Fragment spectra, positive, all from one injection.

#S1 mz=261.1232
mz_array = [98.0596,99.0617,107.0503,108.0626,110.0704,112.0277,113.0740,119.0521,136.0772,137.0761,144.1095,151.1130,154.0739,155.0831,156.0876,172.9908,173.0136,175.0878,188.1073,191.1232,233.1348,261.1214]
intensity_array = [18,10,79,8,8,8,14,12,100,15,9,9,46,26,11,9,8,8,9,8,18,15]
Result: Main product ions: 155.0831 C7H11N2O2+, 136.0772 C8H10NO+, 107.0503 C7H7O+. Tentative: cyclo(tyrosyl-prolyl) (C14H16N2O3, [M+H]+), C12CCCN1C(=O)C(Cc1ccc(O)cc1)N=C2O, or a close isomer. Class: Carboxylic acids and derivatives. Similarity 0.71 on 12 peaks. tR 502 s.

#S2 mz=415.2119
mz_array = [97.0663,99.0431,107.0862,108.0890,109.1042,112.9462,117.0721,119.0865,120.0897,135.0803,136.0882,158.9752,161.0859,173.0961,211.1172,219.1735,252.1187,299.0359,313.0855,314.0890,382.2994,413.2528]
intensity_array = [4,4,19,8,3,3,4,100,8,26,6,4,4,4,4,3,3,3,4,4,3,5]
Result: Assigned ions: 173.0961 C12H13O+, 135.0803 C9H11O+, 119.0865 C9H11+, 107.0862 C8H11+. Composition C24H31O6+; not identified further. (p = 0.93). tR 622 s.

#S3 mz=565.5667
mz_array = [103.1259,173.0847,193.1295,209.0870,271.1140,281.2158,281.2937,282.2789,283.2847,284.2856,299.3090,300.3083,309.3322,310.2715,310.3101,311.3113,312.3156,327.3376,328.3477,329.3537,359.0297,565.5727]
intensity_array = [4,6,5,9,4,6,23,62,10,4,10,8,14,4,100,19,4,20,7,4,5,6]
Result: Fragments: 329.3537 C20H45N2O+, 327.3376 C20H43N2O+, 310.3101 C20H40NO+, 299.3090 C18H39N2O+, 282.2789 C18H36NO+, 281.2937 C18H37N2+. C36H73N2O2+; most likely C36H72N2O2 as [M+H]+. No structure assigned. (p = 0.94). tR 664 s.
Ranked candidates for C36H72N2O2 [M+H]+: N-[2-(hexadecanoylamino)ethyl]octadecanamide, CCCCCCCCCCCCCCCCCC(=O)NCCNC(=O)CCCCCCCCCCCCCCC (0.54); other (0.46)

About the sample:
Organism listed for the study: Colostethus panamansis
MS platform: maXis
Extract: ethyl acetate
Setting: ventral skin
Medium: R2A broth
Data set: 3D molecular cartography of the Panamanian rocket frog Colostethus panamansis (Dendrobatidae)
